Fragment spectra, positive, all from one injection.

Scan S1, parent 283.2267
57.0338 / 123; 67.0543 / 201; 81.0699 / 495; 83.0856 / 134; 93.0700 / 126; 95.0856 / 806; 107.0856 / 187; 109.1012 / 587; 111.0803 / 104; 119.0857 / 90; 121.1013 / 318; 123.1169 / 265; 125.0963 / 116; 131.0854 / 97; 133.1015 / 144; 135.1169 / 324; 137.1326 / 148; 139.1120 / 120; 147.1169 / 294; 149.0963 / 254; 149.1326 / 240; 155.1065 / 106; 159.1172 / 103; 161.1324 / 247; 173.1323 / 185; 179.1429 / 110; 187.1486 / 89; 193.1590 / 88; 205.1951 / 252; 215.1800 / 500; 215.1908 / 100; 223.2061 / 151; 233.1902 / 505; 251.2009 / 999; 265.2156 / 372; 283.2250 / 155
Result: The ion is C17H31O3+. Observed at 1411 s.
Peaks: 283.2250 C17H31O3+ (precursor); 265.2156 C17H29O2+ loss of H2O; 251.2009 C16H27O2+ loss of CH4O; 233.1902 C16H25O+ loss of CH6O2; 223.2061 C15H27O+ loss of C2H4O2; 215.1800 C16H23+ loss of CH8O3; 205.1951 C15H25+ loss of C2H6O3; 193.1590 C13H21O+ loss of C4H10O2; 187.1486 C14H19+ loss of C3H12O3; 179.1429 C12H19O+ loss of C5H12O2; 155.1065 C9H15O2+ loss of C8H16O; 149.1326 C11H17+ loss of C6H14O3; 149.0963 C10H13O+ loss of C7H18O2; 147.1169 C11H15+ loss of C6H16O3; 139.1120 C9H15O+ loss of C8H16O2; 137.1326 C10H17+ loss of C7H14O3; 135.1169 C10H15+ loss of C7H16O3; 133.1015 C10H13+ loss of C7H18O3; 131.0854 C10H11+ loss of C7H20O3; 125.0963 C8H13O+ loss of C9H18O2; 123.1169 C9H15+ loss of C8H16O3; 121.1013 C9H13+ loss of C8H18O3; 119.0857 C9H11+ loss of C8H20O3; 111.0803 C7H11O+ loss of C10H20O2; 109.1012 C8H13+ loss of C9H18O3; 107.0856 C8H11+ loss of C9H20O3; 95.0856 C7H11+ loss of C10H20O3; 93.0700 C7H9+ loss of C10H22O3; 83.0856 C6H11+; 81.0699 C6H9+; 67.0543 C5H7+; 57.0338 C3H5O+

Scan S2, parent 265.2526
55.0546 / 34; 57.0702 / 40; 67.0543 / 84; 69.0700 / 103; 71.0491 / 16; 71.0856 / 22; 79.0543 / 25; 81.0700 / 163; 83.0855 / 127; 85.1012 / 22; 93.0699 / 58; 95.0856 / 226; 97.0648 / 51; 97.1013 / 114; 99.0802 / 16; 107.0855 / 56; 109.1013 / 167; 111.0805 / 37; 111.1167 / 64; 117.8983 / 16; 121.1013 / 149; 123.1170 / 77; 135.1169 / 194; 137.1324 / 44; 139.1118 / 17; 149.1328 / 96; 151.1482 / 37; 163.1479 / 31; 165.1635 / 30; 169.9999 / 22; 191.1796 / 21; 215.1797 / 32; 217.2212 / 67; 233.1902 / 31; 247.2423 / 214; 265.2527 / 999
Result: The ion is C18H33O+. Observed at 1418 s.
Peaks: 265.2527 C18H33O+ (precursor); 247.2423 C18H31+ loss of H2O; 191.1796 C14H23+ loss of C4H10O; 165.1635 C12H21+ loss of C6H12O; 163.1479 C12H19+ loss of C6H14O; 151.1482 C11H19+ loss of C7H14O; 149.1328 C11H17+ loss of C7H16O; 139.1118 C9H15O+ loss of C9H18; 137.1324 C10H17+ loss of C8H16O; 135.1169 C10H15+ loss of C8H18O; 123.1170 C9H15+ loss of C9H18O; 121.1013 C9H13+ loss of C9H20O; 111.1167 C8H15+ loss of C10H18O; 111.0805 C7H11O+ loss of C11H22; 109.1013 C8H13+ loss of C10H20O; 107.0855 C8H11+ loss of C10H22O; 99.0802 C6H11O+ loss of C12H22; 97.1013 C7H13+ loss of C11H20O; 97.0648 C6H9O+ loss of C12H24; 95.0856 C7H11+ loss of C11H22O; 93.0699 C7H9+ loss of C11H24O; 85.1012 C6H13+ loss of C12H20O; 83.0855 C6H11+ loss of C12H22O; 81.0700 C6H9+ loss of C12H24O; 79.0543 C6H7+ loss of C12H26O; 71.0856 C5H11+ loss of C13H22O; 71.0491 C4H7O+ loss of C14H26; 69.0700 C5H9+ loss of C13H24O; 67.0543 C5H7+ loss of C13H26O; 57.0702 C4H9+; 55.0546 C4H7+

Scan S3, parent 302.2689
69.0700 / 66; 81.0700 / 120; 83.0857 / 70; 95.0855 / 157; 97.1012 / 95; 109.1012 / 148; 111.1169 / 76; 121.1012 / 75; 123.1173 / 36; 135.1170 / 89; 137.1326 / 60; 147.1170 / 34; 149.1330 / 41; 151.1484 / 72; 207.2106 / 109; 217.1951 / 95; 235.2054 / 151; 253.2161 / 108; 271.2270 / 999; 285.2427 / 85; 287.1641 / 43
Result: The ion is C17H36NO3+. Observed at 1418 s.
Peaks: 285.2427 C17H33O3+ loss of NH3; 271.2270 C16H31O3+ loss of CH5N; 253.2161 C16H29O2+ loss of CH7NO; 235.2054 C16H27O+ loss of CH9NO2; 217.1951 C16H25+ loss of CH11NO3; 207.2106 C15H27+ loss of C2H9NO3; 151.1484 C11H19+ loss of C6H17NO3; 149.1330 C11H17+ loss of C6H19NO3; 137.1326 C10H17+ loss of C7H19NO3; 135.1170 C10H15+ loss of C7H21NO3; 121.1012 C9H13+ loss of C8H23NO3; 111.1169 C8H15+ loss of C9H21NO3; 109.1012 C8H13+ loss of C9H23NO3; 97.1012 C7H13+; 95.0855 C7H11+; 83.0857 C6H11+; 81.0700 C6H9+; 69.0700 C5H9+

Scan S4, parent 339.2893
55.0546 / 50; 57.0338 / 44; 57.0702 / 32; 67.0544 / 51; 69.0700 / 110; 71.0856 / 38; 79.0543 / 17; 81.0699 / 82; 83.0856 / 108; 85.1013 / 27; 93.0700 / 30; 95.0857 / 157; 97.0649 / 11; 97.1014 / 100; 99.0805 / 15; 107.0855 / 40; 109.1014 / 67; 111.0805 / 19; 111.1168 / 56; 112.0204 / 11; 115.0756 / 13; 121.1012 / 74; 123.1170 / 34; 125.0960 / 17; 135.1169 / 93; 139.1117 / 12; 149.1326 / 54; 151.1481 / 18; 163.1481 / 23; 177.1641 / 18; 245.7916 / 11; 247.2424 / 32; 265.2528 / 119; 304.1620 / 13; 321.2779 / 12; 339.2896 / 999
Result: The ion is C21H39O3+. Likely class: Glycerolipids. Observed at 1419 s.
Peaks: 339.2896 C21H39O3+ (precursor); 265.2528 C18H33O+ loss of C3H6O2; 247.2424 C18H31+ loss of C3H8O3; 177.1641 C13H21+ loss of C8H18O3; 163.1481 C12H19+ loss of C9H20O3; 151.1481 C11H19+ loss of C10H20O3; 149.1326 C11H17+ loss of C10H22O3; 139.1117 C9H15O+; 135.1169 C10H15+; 125.0960 C8H13O+; 123.1170 C9H15+; 121.1012 C9H13+; 115.0756 C6H11O2+; 111.1168 C8H15+; 111.0805 C7H11O+; 109.1014 C8H13+; 107.0855 C8H11+; 99.0805 C6H11O+; 97.1014 C7H13+; 97.0649 C6H9O+; 95.0857 C7H11+; 93.0700 C7H9+; 85.1013 C6H13+; 83.0856 C6H11+; 81.0699 C6H9+; 79.0543 C6H7+; 71.0856 C5H11+; 69.0700 C5H9+; 67.0544 C5H7+; 57.0702 C4H9+; 57.0338 C3H5O+; 55.0546 C4H7+

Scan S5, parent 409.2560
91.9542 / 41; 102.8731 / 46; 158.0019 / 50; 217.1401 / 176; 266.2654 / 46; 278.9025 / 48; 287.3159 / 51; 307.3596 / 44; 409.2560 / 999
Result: No annotation. Observed at 1424 s.

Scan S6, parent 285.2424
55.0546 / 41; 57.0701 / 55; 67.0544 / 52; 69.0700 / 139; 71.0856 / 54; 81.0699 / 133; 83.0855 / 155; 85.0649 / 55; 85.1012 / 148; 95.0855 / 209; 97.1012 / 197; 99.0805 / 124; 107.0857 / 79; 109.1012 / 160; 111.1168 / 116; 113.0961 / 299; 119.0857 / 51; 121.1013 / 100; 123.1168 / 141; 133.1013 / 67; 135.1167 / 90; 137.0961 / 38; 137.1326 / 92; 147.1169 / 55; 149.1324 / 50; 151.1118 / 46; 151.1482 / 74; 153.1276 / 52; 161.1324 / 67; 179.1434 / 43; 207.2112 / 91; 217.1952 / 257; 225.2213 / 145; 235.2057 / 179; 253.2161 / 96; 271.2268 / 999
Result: The ion is C17H33O3+. Observed at 1432 s.
Peaks: 271.2268 C16H31O3+ loss of CH2; 253.2161 C16H29O2+ loss of CH4O; 235.2057 C16H27O+ loss of CH6O2; 225.2213 C15H29O+ loss of C2H4O2; 217.1952 C16H25+ loss of CH8O3; 207.2112 C15H27+ loss of C2H6O3; 153.1276 C10H17O+ loss of C7H16O2; 151.1482 C11H19+ loss of C6H14O3; 151.1118 C10H15O+ loss of C7H18O2; 149.1324 C11H17+ loss of C6H16O3; 147.1169 C11H15+ loss of C6H18O3; 137.1326 C10H17+ loss of C7H16O3; 135.1167 C10H15+ loss of C7H18O3; 133.1013 C10H13+ loss of C7H20O3; 123.1168 C9H15+ loss of C8H18O3; 121.1013 C9H13+ loss of C8H20O3; 119.0857 C9H11+ loss of C8H22O3; 113.0961 C7H13O+ loss of C10H20O2; 111.1168 C8H15+ loss of C9H18O3; 109.1012 C8H13+ loss of C9H20O3; 107.0857 C8H11+ loss of C9H22O3; 99.0805 C6H11O+ loss of C11H22O2; 97.1012 C7H13+ loss of C10H20O3; 95.0855 C7H11+ loss of C10H22O3; 85.1012 C6H13+; 85.0649 C5H9O+; 83.0855 C6H11+; 81.0699 C6H9+; 71.0856 C5H11+; 69.0700 C5H9+; 67.0544 C5H7+; 57.0701 C4H9+; 55.0546 C4H7+

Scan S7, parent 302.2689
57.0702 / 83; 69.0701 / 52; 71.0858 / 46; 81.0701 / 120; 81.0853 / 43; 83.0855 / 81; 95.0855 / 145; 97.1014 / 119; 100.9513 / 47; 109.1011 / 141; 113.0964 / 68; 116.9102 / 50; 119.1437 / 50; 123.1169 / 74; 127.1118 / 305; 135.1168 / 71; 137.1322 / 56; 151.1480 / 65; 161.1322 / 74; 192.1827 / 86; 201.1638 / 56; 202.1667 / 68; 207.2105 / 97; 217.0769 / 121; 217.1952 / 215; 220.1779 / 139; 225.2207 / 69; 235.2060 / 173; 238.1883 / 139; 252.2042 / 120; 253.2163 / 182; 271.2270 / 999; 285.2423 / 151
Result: Likely formula C17H32O3 ([M+NH4]+, ion C17H36NO3+). Observed at 1440 s.
Peaks: 285.2423 C17H33O3+ loss of NH3; 271.2270 C16H31O3+ loss of CH5N; 253.2163 C16H29O2+ loss of CH7NO; 235.2060 C16H27O+ loss of CH9NO2; 225.2207 C15H29O+ loss of C2H7NO2; 217.1952 C16H25+ loss of CH11NO3; 207.2105 C15H27+ loss of C2H9NO3; 161.1322 C12H17+ loss of C5H19NO3; 151.1480 C11H19+ loss of C6H17NO3; 137.1322 C10H17+ loss of C7H19NO3; 135.1168 C10H15+ loss of C7H21NO3; 127.1118 C8H15O+ loss of C9H21NO2; 123.1169 C9H15+ loss of C8H21NO3; 113.0964 C7H13O+ loss of C10H23NO2; 109.1011 C8H13+ loss of C9H23NO3; 97.1014 C7H13+; 95.0855 C7H11+; 83.0855 C6H11+; 81.0701 C6H9+; 71.0858 C5H11+; 69.0701 C5H9+; 57.0702 C4H9+

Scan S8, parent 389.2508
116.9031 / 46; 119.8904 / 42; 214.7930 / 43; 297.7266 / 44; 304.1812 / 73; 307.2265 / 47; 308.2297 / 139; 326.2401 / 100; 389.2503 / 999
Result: Unassigned. Observed at 1441 s.

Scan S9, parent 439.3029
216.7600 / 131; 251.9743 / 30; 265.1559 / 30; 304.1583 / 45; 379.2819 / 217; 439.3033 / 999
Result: No confident match or formula. Observed at 1445 s.

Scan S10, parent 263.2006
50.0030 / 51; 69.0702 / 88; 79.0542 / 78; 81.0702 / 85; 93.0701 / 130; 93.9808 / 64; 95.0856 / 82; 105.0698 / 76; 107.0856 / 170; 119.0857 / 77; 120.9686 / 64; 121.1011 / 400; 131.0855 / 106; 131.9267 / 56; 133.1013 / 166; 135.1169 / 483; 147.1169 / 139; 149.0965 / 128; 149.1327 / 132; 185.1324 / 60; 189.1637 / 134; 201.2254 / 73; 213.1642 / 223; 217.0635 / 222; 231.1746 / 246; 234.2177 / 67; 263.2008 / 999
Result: The ion is C17H27O2+. Observed at 1445 s.
Peaks: 263.2008 C17H27O2+ (precursor); 231.1746 C16H23O+ loss of CH4O; 213.1642 C16H21+ loss of CH6O2; 189.1637 C14H21+ loss of C3H6O2; 185.1324 C14H17+ loss of C3H10O2; 149.1327 C11H17+ loss of C6H10O2; 149.0965 C10H13O+ loss of C7H14O; 147.1169 C11H15+ loss of C6H12O2; 135.1169 C10H15+ loss of C7H12O2; 133.1013 C10H13+ loss of C7H14O2; 131.0855 C10H11+ loss of C7H16O2; 121.1011 C9H13+ loss of C8H14O2; 119.0857 C9H11+ loss of C8H16O2; 107.0856 C8H11+ loss of C9H16O2; 105.0698 C8H9+ loss of C9H18O2; 95.0856 C7H11+ loss of C10H16O2; 93.0701 C7H9+ loss of C10H18O2; 81.0702 C6H9+ loss of C11H18O2; 79.0542 C6H7+ loss of C11H20O2; 69.0702 C5H9+ loss of C12H18O2

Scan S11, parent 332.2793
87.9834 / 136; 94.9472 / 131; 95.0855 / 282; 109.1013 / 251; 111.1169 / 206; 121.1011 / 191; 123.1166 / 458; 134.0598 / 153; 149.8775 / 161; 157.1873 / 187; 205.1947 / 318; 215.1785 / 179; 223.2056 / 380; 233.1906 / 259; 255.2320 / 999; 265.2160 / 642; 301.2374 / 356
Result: Likely formula C18H34O4 ([M+NH4]+, ion C18H38NO4+). Observed at 1450 s.
Peaks: 301.2374 C17H33O4+ loss of CH5N; 265.2160 C17H29O2+ loss of CH9NO2; 255.2320 C16H31O2+ loss of C2H7NO2; 233.1906 C16H25O+ loss of C2H13NO3; 223.2056 C15H27O+ loss of C3H11NO3; 205.1947 C15H25+ loss of C3H13NO4; 123.1166 C9H15+; 121.1011 C9H13+; 111.1169 C8H15+; 109.1013 C8H13+; 95.0855 C7H11+

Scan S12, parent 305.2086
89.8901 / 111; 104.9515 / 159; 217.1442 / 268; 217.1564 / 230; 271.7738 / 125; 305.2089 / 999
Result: No annotation. Observed at 1451 s.

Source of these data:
Source given for the study: environmental samples
Material: algae extract 15% in marine DOM
Method: laboratory 24
Extract: PPL solid-phase extraction
Title: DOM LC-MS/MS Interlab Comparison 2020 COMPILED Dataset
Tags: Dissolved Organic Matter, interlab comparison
